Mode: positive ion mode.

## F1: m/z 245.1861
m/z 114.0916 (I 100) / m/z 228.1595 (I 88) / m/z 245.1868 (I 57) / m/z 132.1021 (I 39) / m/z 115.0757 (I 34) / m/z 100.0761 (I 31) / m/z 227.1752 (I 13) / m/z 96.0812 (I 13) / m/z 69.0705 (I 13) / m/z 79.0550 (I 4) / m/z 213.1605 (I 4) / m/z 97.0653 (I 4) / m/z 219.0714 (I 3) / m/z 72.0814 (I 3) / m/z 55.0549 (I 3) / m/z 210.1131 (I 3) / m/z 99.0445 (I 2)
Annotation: Likely formula C12H24N2O3 ([M+H]+, ion C12H25N2O3+). Likely class: Fatty Acyls. Retention 1.5 min.
Fragment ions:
  m/z 245.1868 C12H25N2O3+ (precursor)
  m/z 228.1595 C12H22NO3+ (NH3 lost)
  m/z 227.1752 C12H23N2O2+ (H2O lost)
  m/z 213.1605 C11H21N2O2+ (CH4O lost)
  m/z 132.1021 C6H14NO2+ (C6H11NO lost)
  m/z 115.0757 C6H11O2+ (C6H14N2O lost)
  m/z 114.0916 C6H12NO+ (C6H13NO2 lost)
  m/z 100.0761 C5H10NO+ (C7H15NO2 lost)
  m/z 96.0812 C6H10N+ (C6H15NO3 lost)
  m/z 79.0550 C6H7+ (C6H18N2O3 lost)
  m/z 69.0705 C5H9+ (C7H16N2O3 lost)
Chance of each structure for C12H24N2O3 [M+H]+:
  N-(6-aminohexanoyl)-6-aminohexanoic acid, NCCCCCC(=O)NCCCCCC(=O)O 0.43
  not listed 0.57

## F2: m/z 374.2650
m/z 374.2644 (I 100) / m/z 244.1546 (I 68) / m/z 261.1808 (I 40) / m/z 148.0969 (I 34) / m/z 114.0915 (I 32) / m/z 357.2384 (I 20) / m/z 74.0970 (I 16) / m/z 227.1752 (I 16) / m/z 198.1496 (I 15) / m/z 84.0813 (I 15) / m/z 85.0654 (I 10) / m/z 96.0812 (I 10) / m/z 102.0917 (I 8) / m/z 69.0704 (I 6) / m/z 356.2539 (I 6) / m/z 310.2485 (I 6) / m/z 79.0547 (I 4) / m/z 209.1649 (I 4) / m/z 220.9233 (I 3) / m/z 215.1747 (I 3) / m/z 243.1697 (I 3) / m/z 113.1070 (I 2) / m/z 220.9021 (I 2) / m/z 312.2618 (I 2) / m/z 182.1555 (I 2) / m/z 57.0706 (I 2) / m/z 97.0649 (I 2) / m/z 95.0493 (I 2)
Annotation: Likely formula C18H35N3O5 ([M+H]+, ion C18H36N3O5+). Retention 1.6 min.
Fragment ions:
  m/z 374.2644 C18H36N3O5+ (precursor)
  m/z 261.1808 C12H25N2O4+ (C6H11NO lost)
  m/z 244.1546 C12H22NO4+ (C6H14N2O lost)
  m/z 227.1752 C12H23N2O2+ (C6H13NO3 lost)
  m/z 209.1649 C12H21N2O+ (C6H15NO4 lost)
  m/z 198.1496 C11H20NO2+ (C7H16N2O3 lost)
  m/z 148.0969 C6H14NO3+
  m/z 114.0915 C6H12NO+
  m/z 102.0917 C5H12NO+
  m/z 96.0812 C6H10N+
  m/z 85.0654 C5H9O+
  m/z 84.0813 C5H10N+
  m/z 79.0547 C6H7+
  m/z 74.0970 C4H12N+
  m/z 69.0704 C5H9+
Chance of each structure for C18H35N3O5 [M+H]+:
  NCCCCCC(=O)NCCCCCC(=O)NCCCCC(O)C(=O)O (in silico) 0.14
  not listed 0.86

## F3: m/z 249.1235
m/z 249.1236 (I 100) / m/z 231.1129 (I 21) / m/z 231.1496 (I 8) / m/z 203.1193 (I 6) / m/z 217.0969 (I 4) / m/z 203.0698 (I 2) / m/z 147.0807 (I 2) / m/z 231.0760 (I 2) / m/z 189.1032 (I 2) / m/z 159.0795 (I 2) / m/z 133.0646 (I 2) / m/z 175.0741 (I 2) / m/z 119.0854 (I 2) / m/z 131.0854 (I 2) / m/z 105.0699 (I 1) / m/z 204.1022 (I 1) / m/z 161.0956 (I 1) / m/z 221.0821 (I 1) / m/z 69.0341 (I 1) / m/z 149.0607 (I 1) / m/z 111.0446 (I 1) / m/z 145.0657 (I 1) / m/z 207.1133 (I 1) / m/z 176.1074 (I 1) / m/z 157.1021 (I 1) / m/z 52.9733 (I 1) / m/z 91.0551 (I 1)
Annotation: The ion is C13H17N2O3+. Retention 1.5 min.
Fragment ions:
  m/z 249.1236 C13H17N2O3+ (precursor)
  m/z 231.1129 C13H15N2O2+ (H2O lost)
  m/z 217.0969 C12H13N2O2+ (CH4O lost)
  m/z 207.1133 C11H15N2O2+ (C2H2O lost)
  m/z 204.1022 C12H14NO2+ (CH3NO lost)
  m/z 203.1193 C12H15N2O+ (CH2O2 lost)
  m/z 189.1032 C11H13N2O+ (C2H4O2 lost)
  m/z 176.1074 C11H14NO+ (C2H3NO2 lost)
  m/z 157.1021 C12H13+ (CH4N2O3 lost)
  m/z 149.0607 C9H9O2+ (C4H8N2O lost)
  m/z 147.0807 C10H11O+ (C3H6N2O2 lost)
  m/z 145.0657 C10H9O+ (C3H8N2O2 lost)
  m/z 133.0646 C9H9O+ (C4H8N2O2 lost)
  m/z 131.0854 C10H11+ (C3H6N2O3 lost)
  m/z 119.0854 C9H11+ (C4H6N2O3 lost)
  m/z 111.0446 C6H7O2+ (C7H10N2O lost)
  m/z 105.0699 C8H9+ (C5H8N2O3 lost)
  m/z 91.0551 C7H7+ (C6H10N2O3 lost)
  m/z 69.0341 C4H5O+ (C9H12N2O2 lost)

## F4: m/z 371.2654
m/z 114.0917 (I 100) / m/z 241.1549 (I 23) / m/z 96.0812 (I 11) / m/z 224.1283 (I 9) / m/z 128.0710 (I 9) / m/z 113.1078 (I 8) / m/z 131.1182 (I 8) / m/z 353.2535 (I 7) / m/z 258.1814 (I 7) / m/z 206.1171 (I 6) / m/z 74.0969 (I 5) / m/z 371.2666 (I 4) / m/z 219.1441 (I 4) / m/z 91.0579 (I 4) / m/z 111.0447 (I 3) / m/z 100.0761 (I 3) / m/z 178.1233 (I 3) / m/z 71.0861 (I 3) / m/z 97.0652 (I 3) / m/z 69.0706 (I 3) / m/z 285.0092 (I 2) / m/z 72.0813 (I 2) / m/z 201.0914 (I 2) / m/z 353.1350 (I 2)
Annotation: Likely formula C18H34N4O4 ([M+H]+, ion C18H35N4O4+). Retention 1.7 min.
Fragment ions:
  m/z 371.2666 C18H35N4O4+ (precursor)
  m/z 258.1814 C12H24N3O3+ (C6H11NO lost)
  m/z 241.1549 C12H21N2O3+ (C6H14N2O lost)
  m/z 224.1283 C12H18NO3+ (C6H17N3O lost)
  m/z 131.1182 C6H15N2O+
  m/z 128.0710 C6H10NO2+
  m/z 114.0917 C6H12NO+
  m/z 113.1078 C6H13N2+
  m/z 96.0812 C6H10N+
  m/z 74.0969 C4H12N+
Chance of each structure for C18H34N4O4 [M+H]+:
  NC(=O)CCCCCNC(=O)CCCCC(=O)NCCCCCC(N)=O (in silico) 0.07
  NC(=O)CCCCCNC(=O)CCCCCNC(=O)CCCCC(N)=O (in silico) 0.04
  not listed 0.89

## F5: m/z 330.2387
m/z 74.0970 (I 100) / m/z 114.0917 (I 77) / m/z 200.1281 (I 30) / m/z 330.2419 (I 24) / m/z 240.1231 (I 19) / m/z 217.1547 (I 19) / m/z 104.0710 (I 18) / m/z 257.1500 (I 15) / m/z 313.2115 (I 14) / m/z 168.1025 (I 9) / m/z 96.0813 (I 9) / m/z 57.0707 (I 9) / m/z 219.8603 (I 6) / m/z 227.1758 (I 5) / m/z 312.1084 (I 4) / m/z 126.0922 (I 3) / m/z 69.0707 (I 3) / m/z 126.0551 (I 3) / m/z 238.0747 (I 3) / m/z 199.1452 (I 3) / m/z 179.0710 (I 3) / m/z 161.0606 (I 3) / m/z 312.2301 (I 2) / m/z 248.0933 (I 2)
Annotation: The ion is C16H32N3O4+. Retention 1.7 min.
Fragment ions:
  m/z 330.2419 C16H32N3O4+ (precursor)
  m/z 257.1500 C12H21N2O4+ (C4H11N lost)
  m/z 227.1758 C12H23N2O2+ (C4H9NO2 lost)
  m/z 217.1547 C10H21N2O3+ (C6H11NO lost)
  m/z 200.1281 C10H18NO3+ (C6H14N2O lost)
  m/z 168.1025 C9H14NO2+ (C7H18N2O2 lost)
  m/z 114.0917 C6H12NO+
  m/z 104.0710 C4H10NO2+
  m/z 96.0813 C6H10N+
  m/z 74.0970 C4H12N+
  m/z 57.0707 C4H9+

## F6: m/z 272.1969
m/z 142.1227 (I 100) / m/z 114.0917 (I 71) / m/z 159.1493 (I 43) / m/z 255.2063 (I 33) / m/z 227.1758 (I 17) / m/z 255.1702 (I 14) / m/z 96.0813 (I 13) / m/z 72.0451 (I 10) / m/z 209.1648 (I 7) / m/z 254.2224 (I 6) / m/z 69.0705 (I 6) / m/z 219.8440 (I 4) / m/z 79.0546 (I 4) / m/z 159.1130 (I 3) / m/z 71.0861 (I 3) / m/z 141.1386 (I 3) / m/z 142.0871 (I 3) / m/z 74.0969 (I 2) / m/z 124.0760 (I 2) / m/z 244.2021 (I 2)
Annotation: The ion is C13H26N3O3+. Retention 1.4 min.
Fragment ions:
  m/z 255.1702 C13H23N2O3+ (NH3 lost)
  m/z 227.1758 C12H23N2O2+ (CH3NO lost)
  m/z 209.1648 C12H21N2O+ (CH5NO2 lost)
  m/z 159.1493 C8H19N2O+ (C5H7NO2 lost)
  m/z 142.1227 C8H16NO+ (C5H10N2O2 lost)
  m/z 114.0917 C6H12NO+ (C7H14N2O2 lost)
  m/z 96.0813 C6H10N+ (C7H16N2O3 lost)
  m/z 72.0451 C3H6NO+
  m/z 69.0705 C5H9+

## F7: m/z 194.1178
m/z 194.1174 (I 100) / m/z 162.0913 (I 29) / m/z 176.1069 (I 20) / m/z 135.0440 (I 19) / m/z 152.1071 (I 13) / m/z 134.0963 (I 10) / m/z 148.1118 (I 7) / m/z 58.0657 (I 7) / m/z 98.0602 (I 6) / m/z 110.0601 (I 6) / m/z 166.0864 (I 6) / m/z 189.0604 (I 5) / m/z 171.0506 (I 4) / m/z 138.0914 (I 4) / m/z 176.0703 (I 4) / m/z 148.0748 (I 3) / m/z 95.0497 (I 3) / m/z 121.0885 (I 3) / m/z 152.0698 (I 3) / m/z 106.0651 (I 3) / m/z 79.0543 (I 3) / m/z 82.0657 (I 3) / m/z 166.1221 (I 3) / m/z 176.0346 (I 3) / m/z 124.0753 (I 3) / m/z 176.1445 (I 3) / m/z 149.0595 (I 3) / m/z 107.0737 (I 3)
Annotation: The ion is C11H16NO2+. Retention 1.6 min.
Fragment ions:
  m/z 194.1174 C11H16NO2+ (precursor)
  m/z 176.1069 C11H14NO+ (H2O lost)
  m/z 166.0864 C9H12NO2+ (C2H4 lost)
  m/z 162.0913 C10H12NO+ (CH4O lost)
  m/z 152.1071 C9H14NO+ (C2H2O lost)
  m/z 149.0595 C9H9O2+ (C2H7N lost)
  m/z 148.1118 C10H14N+ (CH2O2 lost)
  m/z 138.0914 C8H12NO+ (C3H4O lost)
  m/z 135.0440 C8H7O2+ (C3H9N lost)
  m/z 134.0963 C9H12N+ (C2H4O2 lost)
  m/z 124.0753 C7H10NO+ (C4H6O lost)
  m/z 121.0885 C8H11N+•
  m/z 110.0601 C6H8NO+ (C5H8O lost)
  m/z 106.0651 C7H8N+ (C4H8O2 lost)
  m/z 98.0602 C5H8NO+ (C6H8O lost)
  m/z 95.0497 C6H7O+ (C5H9NO lost)
  m/z 82.0657 C5H8N+ (C6H8O2 lost)
  m/z 79.0543 C6H7+ (C5H9NO2 lost)
  m/z 58.0657 C3H8N+ (C8H8O2 lost)

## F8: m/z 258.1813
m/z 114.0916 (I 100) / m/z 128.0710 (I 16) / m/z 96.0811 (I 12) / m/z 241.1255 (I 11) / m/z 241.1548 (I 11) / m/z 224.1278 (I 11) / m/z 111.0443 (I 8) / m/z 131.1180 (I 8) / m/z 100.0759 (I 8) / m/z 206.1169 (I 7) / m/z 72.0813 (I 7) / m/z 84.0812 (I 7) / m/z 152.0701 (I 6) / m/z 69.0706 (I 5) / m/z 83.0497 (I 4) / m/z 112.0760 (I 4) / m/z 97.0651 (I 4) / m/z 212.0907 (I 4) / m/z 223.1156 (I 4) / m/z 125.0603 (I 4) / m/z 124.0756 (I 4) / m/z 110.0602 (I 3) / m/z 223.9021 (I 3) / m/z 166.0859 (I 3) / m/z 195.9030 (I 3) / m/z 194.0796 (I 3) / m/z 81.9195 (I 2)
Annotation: The ion is C12H24N3O3+. Retention 1.7 min.
Fragment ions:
  m/z 241.1548 C12H21N2O3+ (NH3 lost)
  m/z 131.1180 C6H15N2O+ (C6H9NO2 lost)
  m/z 128.0710 C6H10NO2+ (C6H14N2O lost)
  m/z 114.0916 C6H12NO+ (C6H12N2O2 lost)
  m/z 112.0760 C6H10NO+ (C6H14N2O2 lost)
  m/z 111.0443 C6H7O2+ (C6H17N3O lost)
  m/z 100.0759 C5H10NO+ (C7H14N2O2 lost)
  m/z 97.0651 C6H9O+ (C6H15N3O2 lost)
  m/z 96.0811 C6H10N+ (C6H14N2O3 lost)
  m/z 84.0812 C5H10N+ (C7H14N2O3 lost)
  m/z 83.0497 C5H7O+ (C7H17N3O2 lost)
  m/z 72.0813 C4H10N+ (C8H14N2O3 lost)
  m/z 69.0706 C5H9+ (C7H15N3O3 lost)

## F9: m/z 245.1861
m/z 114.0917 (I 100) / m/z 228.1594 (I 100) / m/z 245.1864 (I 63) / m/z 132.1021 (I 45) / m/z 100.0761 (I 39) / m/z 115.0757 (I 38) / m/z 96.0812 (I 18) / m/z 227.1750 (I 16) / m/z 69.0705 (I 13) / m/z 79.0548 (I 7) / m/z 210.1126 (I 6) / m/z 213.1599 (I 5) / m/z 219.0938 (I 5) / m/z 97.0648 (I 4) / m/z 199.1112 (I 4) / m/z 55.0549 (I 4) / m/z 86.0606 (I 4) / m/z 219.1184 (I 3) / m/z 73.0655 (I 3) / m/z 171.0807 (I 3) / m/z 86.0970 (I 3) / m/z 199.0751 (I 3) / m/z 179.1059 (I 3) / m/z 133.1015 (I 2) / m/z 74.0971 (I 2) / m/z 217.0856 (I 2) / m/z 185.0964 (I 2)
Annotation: Likely formula C12H24N2O3 ([M+H]+, ion C12H25N2O3+). Likely class: Fatty Acyls. Retention 1.6 min.
Fragment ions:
  m/z 245.1864 C12H25N2O3+ (precursor)
  m/z 228.1594 C12H22NO3+ (NH3 lost)
  m/z 213.1599 C11H21N2O2+ (CH4O lost)
  m/z 132.1021 C6H14NO2+ (C6H11NO lost)
  m/z 115.0757 C6H11O2+ (C6H14N2O lost)
  m/z 114.0917 C6H12NO+ (C6H13NO2 lost)
  m/z 100.0761 C5H10NO+ (C7H15NO2 lost)
  m/z 97.0648 C6H9O+ (C6H16N2O2 lost)
  m/z 96.0812 C6H10N+ (C6H15NO3 lost)
  m/z 86.0606 C4H8NO+ (C8H17NO2 lost)
  m/z 79.0548 C6H7+ (C6H18N2O3 lost)
  m/z 69.0705 C5H9+ (C7H16N2O3 lost)
  m/z 55.0549 C4H7+ (C8H18N2O3 lost)
Chance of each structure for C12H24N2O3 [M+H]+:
  N-(6-aminohexanoyl)-6-aminohexanoic acid, NCCCCCC(=O)NCCCCCC(=O)O 0.43
  not listed 0.57

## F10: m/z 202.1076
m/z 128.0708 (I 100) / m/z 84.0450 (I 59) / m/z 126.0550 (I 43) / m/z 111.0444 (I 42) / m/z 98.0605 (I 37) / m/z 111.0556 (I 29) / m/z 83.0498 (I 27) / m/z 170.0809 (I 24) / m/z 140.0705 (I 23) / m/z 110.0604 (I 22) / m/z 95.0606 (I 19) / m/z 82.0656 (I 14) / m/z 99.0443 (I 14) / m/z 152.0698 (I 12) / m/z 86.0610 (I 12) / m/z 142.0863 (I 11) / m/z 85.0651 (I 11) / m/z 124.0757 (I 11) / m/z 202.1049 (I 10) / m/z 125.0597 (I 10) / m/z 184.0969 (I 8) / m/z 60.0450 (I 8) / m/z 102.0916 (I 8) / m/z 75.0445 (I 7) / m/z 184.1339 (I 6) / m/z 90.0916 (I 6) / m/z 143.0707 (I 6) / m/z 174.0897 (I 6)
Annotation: The ion is C9H16NO4+. Retention 1.7 min.
Fragment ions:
  m/z 184.0969 C9H14NO3+ (H2O lost)
  m/z 170.0809 C8H12NO3+ (CH4O lost)
  m/z 143.0707 C7H11O3+ (C2H5NO lost)
  m/z 142.0863 C7H12NO2+ (C2H4O2 lost)
  m/z 140.0705 C7H10NO2+ (C2H6O2 lost)
  m/z 128.0708 C6H10NO2+ (C3H6O2 lost)
  m/z 126.0550 C6H8NO2+ (C3H8O2 lost)
  m/z 125.0597 C7H9O2+ (C2H7NO2 lost)
  m/z 124.0757 C7H10NO+ (C2H6O3 lost)
  m/z 111.0444 C6H7O2+ (C3H9NO2 lost)
  m/z 110.0604 C6H8NO+ (C3H8O3 lost)
  m/z 102.0916 C5H12NO+ (C4H4O3 lost)
  m/z 99.0443 C5H7O2+ (C4H9NO2 lost)
  m/z 98.0605 C5H8NO+ (C4H8O3 lost)
  m/z 90.0916 C4H12NO+ (C5H4O3 lost)
  m/z 86.0610 C4H8NO+ (C5H8O3 lost)
  m/z 85.0651 C5H9O+ (C4H7NO3 lost)
  m/z 84.0450 C4H6NO+ (C5H10O3 lost)
  m/z 83.0498 C5H7O+ (C4H9NO3 lost)
  m/z 82.0656 C5H8N+ (C4H8O4 lost)
  m/z 75.0445 C3H7O2+ (C6H9NO2 lost)
  m/z 60.0450 C2H6NO+ (C7H10O3 lost)

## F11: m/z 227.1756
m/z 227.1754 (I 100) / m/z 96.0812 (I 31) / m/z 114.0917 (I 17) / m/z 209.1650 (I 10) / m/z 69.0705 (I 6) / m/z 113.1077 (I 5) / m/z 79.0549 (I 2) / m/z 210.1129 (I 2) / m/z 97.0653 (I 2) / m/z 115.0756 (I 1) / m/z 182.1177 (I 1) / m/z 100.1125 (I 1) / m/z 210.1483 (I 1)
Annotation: The ion is C12H23N2O2+. Retention 1.7 min.
Fragment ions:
  m/z 227.1754 C12H23N2O2+ (precursor)
  m/z 209.1650 C12H21N2O+ (H2O lost)
  m/z 114.0917 C6H12NO+ (C6H11NO lost)
  m/z 113.1077 C6H13N2+ (C6H10O2 lost)
  m/z 97.0653 C6H9O+ (C6H14N2O lost)
  m/z 96.0812 C6H10N+ (C6H13NO2 lost)
  m/z 79.0549 C6H7+ (C6H16N2O2 lost)
  m/z 69.0705 C5H9+ (C7H14N2O2 lost)

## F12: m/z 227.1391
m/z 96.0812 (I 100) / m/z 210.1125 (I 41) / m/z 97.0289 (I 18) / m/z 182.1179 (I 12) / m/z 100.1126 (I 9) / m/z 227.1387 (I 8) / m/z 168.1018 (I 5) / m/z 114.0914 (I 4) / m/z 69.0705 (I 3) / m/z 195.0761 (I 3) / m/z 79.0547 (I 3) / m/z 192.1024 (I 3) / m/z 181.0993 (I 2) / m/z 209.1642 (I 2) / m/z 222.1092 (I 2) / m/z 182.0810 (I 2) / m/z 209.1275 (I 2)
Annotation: The ion is C11H19N2O3+. Retention 1.6 min.
Fragment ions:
  m/z 227.1387 C11H19N2O3+ (precursor)
  m/z 210.1125 C11H16NO3+ (NH3 lost)
  m/z 182.1179 C10H16NO2+ (CH3NO lost)
  m/z 168.1018 C9H14NO2+ (C2H5NO lost)
  m/z 114.0914 C6H12NO+ (C5H7NO2 lost)
  m/z 100.1126 C6H14N+ (C5H5NO3 lost)
  m/z 97.0289 C5H5O2+ (C6H14N2O lost)
  m/z 96.0812 C6H10N+ (C5H9NO3 lost)

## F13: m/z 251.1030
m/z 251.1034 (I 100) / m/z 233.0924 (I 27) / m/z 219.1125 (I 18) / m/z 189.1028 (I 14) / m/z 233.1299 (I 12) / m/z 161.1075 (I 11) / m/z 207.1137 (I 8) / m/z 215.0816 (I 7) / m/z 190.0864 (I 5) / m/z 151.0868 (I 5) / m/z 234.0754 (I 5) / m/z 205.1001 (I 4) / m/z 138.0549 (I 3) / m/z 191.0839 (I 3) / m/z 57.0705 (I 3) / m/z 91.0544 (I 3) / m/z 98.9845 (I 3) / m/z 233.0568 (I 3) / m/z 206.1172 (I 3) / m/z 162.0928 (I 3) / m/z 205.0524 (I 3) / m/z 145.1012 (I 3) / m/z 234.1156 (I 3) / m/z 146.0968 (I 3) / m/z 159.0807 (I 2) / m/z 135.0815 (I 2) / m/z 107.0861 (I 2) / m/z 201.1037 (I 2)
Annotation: The ion is C12H15N2O4+. Retention 1.3 min.
Fragment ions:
  m/z 251.1034 C12H15N2O4+ (precursor)
  m/z 233.0924 C12H13N2O3+ (H2O lost)
  m/z 215.0816 C12H11N2O2+ (2 H2O lost)
  m/z 207.1137 C11H15N2O2+ (CO2 lost)
  m/z 190.0864 C11H12NO2+ (CH3NO2 lost)
  m/z 189.1028 C11H13N2O+ (CH2O3 lost)
  m/z 162.0928 C10H12NO+ (C2H3NO3 lost)
  m/z 161.1075 C10H13N2+ (C2H2O4 lost)
  m/z 159.0807 C11H11O+ (CH4N2O3 lost)
  m/z 151.0868 C8H11N2O+ (C4H4O3 lost)
  m/z 146.0968 C10H12N+ (C2H3NO4 lost)
  m/z 145.1012 C11H13+ (CH2N2O4 lost)
  m/z 138.0549 C7H8NO2+ (C5H7NO2 lost)
  m/z 135.0815 C9H11O+ (C3H4N2O3 lost)
  m/z 107.0861 C8H11+ (C4H4N2O4 lost)
  m/z 91.0544 C7H7+ (C5H8N2O4 lost)
  m/z 57.0705 C4H9+ (C8H6N2O4 lost)

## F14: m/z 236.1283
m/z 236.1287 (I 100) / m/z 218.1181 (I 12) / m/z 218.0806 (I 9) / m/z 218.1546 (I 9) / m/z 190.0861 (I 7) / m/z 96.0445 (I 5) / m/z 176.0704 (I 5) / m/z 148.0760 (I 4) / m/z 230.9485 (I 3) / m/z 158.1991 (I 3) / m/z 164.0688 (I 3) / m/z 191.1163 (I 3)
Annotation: The ion is C13H18NO3+. Retention 1.3 min.
Fragment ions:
  m/z 236.1287 C13H18NO3+ (precursor)
  m/z 218.1181 C13H16NO2+ (H2O lost)
  m/z 190.0861 C11H12NO2+ (C2H6O lost)
  m/z 176.0704 C10H10NO2+ (C3H8O lost)
  m/z 148.0760 C9H10NO+ (C4H8O2 lost)
  m/z 96.0445 C5H6NO+ (C8H12O2 lost)

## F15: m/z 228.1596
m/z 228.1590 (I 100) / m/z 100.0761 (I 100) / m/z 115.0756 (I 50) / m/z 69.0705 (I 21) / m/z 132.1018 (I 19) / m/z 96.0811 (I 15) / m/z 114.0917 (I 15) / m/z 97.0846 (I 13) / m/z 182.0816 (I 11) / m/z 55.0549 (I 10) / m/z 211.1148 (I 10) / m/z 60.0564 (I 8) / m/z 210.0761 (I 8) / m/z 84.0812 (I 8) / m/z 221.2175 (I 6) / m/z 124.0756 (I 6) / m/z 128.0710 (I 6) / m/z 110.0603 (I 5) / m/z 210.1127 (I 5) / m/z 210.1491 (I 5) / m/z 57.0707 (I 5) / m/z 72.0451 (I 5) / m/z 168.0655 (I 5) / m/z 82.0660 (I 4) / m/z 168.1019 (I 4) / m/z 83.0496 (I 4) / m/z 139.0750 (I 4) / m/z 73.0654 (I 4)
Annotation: The ion is C12H22NO3+. Retention 1.6 min.
Fragment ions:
  m/z 228.1590 C12H22NO3+ (precursor)
  m/z 210.1491 C12H20NO2+ (H2O lost)
  m/z 168.1019 C9H14NO2+ (C3H8O lost)
  m/z 139.0750 C8H11O2+ (C4H11NO lost)
  m/z 132.1018 C6H14NO2+ (C6H8O lost)
  m/z 128.0710 C6H10NO2+ (C6H12O lost)
  m/z 124.0756 C7H10NO+ (C5H12O2 lost)
  m/z 115.0756 C6H11O2+ (C6H11NO lost)
  m/z 114.0917 C6H12NO+ (C6H10O2 lost)
  m/z 110.0603 C6H8NO+ (C6H14O2 lost)
  m/z 100.0761 C5H10NO+ (C7H12O2 lost)
  m/z 96.0811 C6H10N+ (C6H12O3 lost)
  m/z 84.0812 C5H10N+ (C7H12O3 lost)
  m/z 83.0496 C5H7O+ (C7H15NO2 lost)
  m/z 82.0660 C5H8N+ (C7H14O3 lost)
  m/z 73.0654 C4H9O+ (C8H13NO2 lost)
  m/z 72.0451 C3H6NO+ (C9H16O2 lost)
  m/z 69.0705 C5H9+ (C7H13NO3 lost)
  m/z 57.0707 C4H9+ (C8H13NO3 lost)
  m/z 55.0549 C4H7+ (C8H15NO3 lost)

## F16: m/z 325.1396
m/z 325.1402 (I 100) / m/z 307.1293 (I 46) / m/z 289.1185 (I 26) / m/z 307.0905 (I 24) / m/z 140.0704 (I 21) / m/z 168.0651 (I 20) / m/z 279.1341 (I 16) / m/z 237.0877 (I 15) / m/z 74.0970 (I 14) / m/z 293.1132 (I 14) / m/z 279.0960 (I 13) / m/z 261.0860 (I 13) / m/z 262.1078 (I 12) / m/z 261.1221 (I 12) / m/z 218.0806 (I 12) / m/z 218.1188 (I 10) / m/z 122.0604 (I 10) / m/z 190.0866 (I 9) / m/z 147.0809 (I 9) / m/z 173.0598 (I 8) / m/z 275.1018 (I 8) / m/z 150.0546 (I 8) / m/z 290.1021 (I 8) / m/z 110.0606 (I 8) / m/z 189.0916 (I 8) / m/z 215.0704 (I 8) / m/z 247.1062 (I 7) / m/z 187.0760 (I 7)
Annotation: The ion is C15H21N2O6+. Retention 1.5 min.
Fragment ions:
  m/z 325.1402 C15H21N2O6+ (precursor)
  m/z 307.1293 C15H19N2O5+ (H2O lost)
  m/z 293.1132 C14H17N2O5+ (CH4O lost)
  m/z 289.1185 C15H17N2O4+ (2 H2O lost)
  m/z 279.1341 C14H19N2O4+ (CH2O2 lost)
  m/z 262.1078 C14H16NO4+ (CH5NO2 lost)
  m/z 237.0877 C11H13N2O4+ (C4H8O2 lost)
  m/z 218.1188 C13H16NO2+ (C2H5NO4 lost)
  m/z 215.0704 C13H11O3+ (C2H10N2O3 lost)
  m/z 190.0866 C11H12NO2+ (C4H9NO4 lost)
  m/z 189.0916 C12H13O2+ (C3H8N2O4 lost)
  m/z 187.0760 C12H11O2+ (C3H10N2O4 lost)
  m/z 173.0598 C11H9O2+ (C4H12N2O4 lost)
  m/z 150.0546 C8H8NO2+ (C7H13NO4 lost)
  m/z 147.0809 C10H11O+ (C5H10N2O5 lost)
  m/z 140.0704 C7H10NO2+ (C8H11NO4 lost)
  m/z 122.0604 C7H8NO+
  m/z 110.0606 C6H8NO+
  m/z 74.0970 C4H12N+

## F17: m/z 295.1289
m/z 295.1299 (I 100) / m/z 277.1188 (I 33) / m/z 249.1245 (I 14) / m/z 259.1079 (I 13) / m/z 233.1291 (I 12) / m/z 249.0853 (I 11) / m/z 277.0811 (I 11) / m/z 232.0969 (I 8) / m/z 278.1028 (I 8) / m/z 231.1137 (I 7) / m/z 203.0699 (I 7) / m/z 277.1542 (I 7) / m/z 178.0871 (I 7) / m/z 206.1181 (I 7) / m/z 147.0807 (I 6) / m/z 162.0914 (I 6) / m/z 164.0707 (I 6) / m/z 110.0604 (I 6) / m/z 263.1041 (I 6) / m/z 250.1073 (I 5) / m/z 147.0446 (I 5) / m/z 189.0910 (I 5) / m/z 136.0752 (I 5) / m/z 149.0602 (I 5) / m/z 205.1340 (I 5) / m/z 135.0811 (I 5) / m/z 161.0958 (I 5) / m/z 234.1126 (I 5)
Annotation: The ion is C14H19N2O5+. Retention 1.4 min.
Fragment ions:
  m/z 295.1299 C14H19N2O5+ (precursor)
  m/z 278.1028 C14H16NO5+ (NH3 lost)
  m/z 277.1188 C14H17N2O4+ (H2O lost)
  m/z 263.1041 C13H15N2O4+ (CH4O lost)
  m/z 259.1079 C14H15N2O3+ (2 H2O lost)
  m/z 250.1073 C13H16NO4+ (CH3NO lost)
  m/z 249.1245 C13H17N2O3+ (CH2O2 lost)
  m/z 234.1126 C13H16NO3+ (CH3NO2 lost)
  m/z 233.1291 C13H17N2O2+ (CH2O3 lost)
  m/z 232.0969 C13H14NO3+ (CH5NO2 lost)
  m/z 231.1137 C13H15N2O2+ (CH2O2 + H2O lost)
  m/z 206.1181 C12H16NO2+ (C2H3NO3 lost)
  m/z 205.1340 C12H17N2O+ (C2H2O4 lost)
  m/z 189.0910 C12H13O2+ (C2H6N2O3 lost)
  m/z 178.0871 C10H12NO2+ (C4H7NO3 lost)
  m/z 164.0707 C9H10NO2+ (C5H9NO3 lost)
  m/z 162.0914 C10H12NO+ (C4H7NO4 lost)
  m/z 161.0958 C11H13O+ (C3H6N2O4 lost)
  m/z 149.0602 C9H9O2+ (C5H10N2O3 lost)
  m/z 147.0807 C10H11O+ (C4H8N2O4 lost)
  m/z 147.0446 C9H7O2+ (C5H12N2O3 lost)
  m/z 136.0752 C8H10NO+ (C6H9NO4 lost)
  m/z 135.0811 C9H11O+ (C5H8N2O4 lost)
  m/z 110.0604 C6H8NO+ (C8H11NO4 lost)

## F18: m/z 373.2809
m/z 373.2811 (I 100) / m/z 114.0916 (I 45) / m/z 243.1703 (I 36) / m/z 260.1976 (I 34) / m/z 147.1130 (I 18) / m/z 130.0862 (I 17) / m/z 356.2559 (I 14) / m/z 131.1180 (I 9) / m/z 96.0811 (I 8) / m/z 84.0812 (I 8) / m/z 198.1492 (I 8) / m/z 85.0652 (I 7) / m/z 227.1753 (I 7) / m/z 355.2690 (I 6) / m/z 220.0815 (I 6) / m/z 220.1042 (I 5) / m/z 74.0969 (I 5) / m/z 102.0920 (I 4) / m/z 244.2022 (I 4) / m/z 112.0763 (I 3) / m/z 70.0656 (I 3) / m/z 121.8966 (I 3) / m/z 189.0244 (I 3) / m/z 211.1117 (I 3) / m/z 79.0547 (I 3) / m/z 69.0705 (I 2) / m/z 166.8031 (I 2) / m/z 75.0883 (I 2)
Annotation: Likely formula C18H36N4O4 ([M+H]+, ion C18H37N4O4+). Likely class: Carboxylic acids and derivatives. Retention 1.4 min.
Fragment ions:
  m/z 373.2811 C18H37N4O4+ (precursor)
  m/z 356.2559 C18H34N3O4+ (NH3 lost)
  m/z 260.1976 C12H26N3O3+ (C6H11NO lost)
  m/z 244.2022 C12H26N3O2+ (C6H11NO2 lost)
  m/z 243.1703 C12H23N2O3+ (C6H14N2O lost)
  m/z 227.1753 C12H23N2O2+ (C6H14N2O2 lost)
  m/z 198.1492 C11H20NO2+ (C7H17N3O2 lost)
  m/z 147.1130 C6H15N2O2+
  m/z 131.1180 C6H15N2O+
  m/z 130.0862 C6H12NO2+
  m/z 114.0916 C6H12NO+
  m/z 112.0763 C6H10NO+
  m/z 102.0920 C5H12NO+
  m/z 96.0811 C6H10N+
  m/z 85.0652 C5H9O+
  m/z 84.0812 C5H10N+
  m/z 79.0547 C6H7+
  m/z 74.0969 C4H12N+
  m/z 70.0656 C4H8N+
  m/z 69.0705 C5H9+

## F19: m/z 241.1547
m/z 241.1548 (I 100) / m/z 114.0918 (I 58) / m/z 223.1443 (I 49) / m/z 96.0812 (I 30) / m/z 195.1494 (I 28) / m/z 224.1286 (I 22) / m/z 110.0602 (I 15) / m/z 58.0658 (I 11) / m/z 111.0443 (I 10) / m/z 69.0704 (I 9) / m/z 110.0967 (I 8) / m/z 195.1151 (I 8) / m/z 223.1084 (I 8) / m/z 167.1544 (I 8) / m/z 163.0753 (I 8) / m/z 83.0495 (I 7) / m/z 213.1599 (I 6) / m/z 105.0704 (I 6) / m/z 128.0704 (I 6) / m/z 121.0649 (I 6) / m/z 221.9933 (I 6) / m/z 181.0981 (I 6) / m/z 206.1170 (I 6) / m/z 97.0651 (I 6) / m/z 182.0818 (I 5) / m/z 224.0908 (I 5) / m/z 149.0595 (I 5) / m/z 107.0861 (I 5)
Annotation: Likely formula C12H20N2O3 ([M+H]+, ion C12H21N2O3+). Retention 1.7 min.
Fragment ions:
  m/z 241.1548 C12H21N2O3+ (precursor)
  m/z 224.1286 C12H18NO3+ (NH3 lost)
  m/z 223.1443 C12H19N2O2+ (H2O lost)
  m/z 213.1599 C11H21N2O2+ (CO lost)
  m/z 195.1494 C11H19N2O+ (CH2O2 lost)
  m/z 182.0818 C9H12NO3+ (C3H9N lost)
  m/z 181.0981 C9H13N2O2+ (C3H8O lost)
  m/z 167.1544 C10H19N2+ (C2H2O3 lost)
  m/z 163.0753 C10H11O2+ (C2H10N2O lost)
  m/z 149.0595 C9H9O2+ (C3H12N2O lost)
  m/z 128.0704 C6H10NO2+ (C6H11NO lost)
  m/z 121.0649 C8H9O+ (C4H12N2O2 lost)
  m/z 114.0918 C6H12NO+ (C6H9NO2 lost)
  m/z 111.0443 C6H7O2+ (C6H14N2O lost)
  m/z 110.0967 C7H12N+ (C5H9NO3 lost)
  m/z 110.0602 C6H8NO+ (C6H13NO2 lost)
  m/z 107.0861 C8H11+ (C4H10N2O3 lost)
  m/z 105.0704 C8H9+ (C4H12N2O3 lost)
  m/z 97.0651 C6H9O+ (C6H12N2O2 lost)
  m/z 96.0812 C6H10N+ (C6H11NO3 lost)
  m/z 83.0495 C5H7O+ (C7H14N2O2 lost)
  m/z 69.0704 C5H9+ (C7H12N2O3 lost)
  m/z 58.0658 C3H8N+ (C9H13NO3 lost)

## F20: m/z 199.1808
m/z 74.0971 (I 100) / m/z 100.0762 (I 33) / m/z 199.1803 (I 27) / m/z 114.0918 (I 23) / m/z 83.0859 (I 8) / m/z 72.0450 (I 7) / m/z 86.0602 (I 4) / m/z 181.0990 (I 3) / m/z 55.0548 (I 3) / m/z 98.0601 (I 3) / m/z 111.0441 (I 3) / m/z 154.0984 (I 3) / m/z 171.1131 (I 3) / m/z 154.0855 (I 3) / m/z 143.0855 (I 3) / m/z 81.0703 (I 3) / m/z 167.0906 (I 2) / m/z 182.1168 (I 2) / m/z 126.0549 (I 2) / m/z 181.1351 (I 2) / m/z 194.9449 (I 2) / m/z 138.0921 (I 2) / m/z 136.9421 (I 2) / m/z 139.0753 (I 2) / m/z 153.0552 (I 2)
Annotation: Likely formula C11H22N2O ([M+H]+, ion C11H23N2O+). Likely class: Organic carbonic acids and derivatives. Retention 1.3 min.
Fragment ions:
  m/z 199.1803 C11H23N2O+ (precursor)
  m/z 114.0918 C6H12NO+ (C5H11N lost)
  m/z 100.0762 C5H10NO+ (C6H13N lost)
  m/z 86.0602 C4H8NO+ (C7H15N lost)
  m/z 83.0859 C6H11+ (C5H12N2O lost)
  m/z 74.0971 C4H12N+ (C7H11NO lost)
  m/z 72.0450 C3H6NO+ (C8H17N lost)
Chance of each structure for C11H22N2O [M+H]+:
  3-cyclohexyl-1,1-diethylurea, CCN(CC)C(=O)NC1CCCCC1 0.20
  not listed 0.80

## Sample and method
Source given for the study: environmental samples
Acquired on: Q Exactive HF
Preparation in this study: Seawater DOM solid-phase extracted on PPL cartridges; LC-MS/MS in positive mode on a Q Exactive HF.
Sample metadata: material: seawater dissolved organic matter; setting: incubation experiment E3; method: LC-MS/MS positive mode, Q Exactive HF; extract: PPL solid-phase extraction
Dataset: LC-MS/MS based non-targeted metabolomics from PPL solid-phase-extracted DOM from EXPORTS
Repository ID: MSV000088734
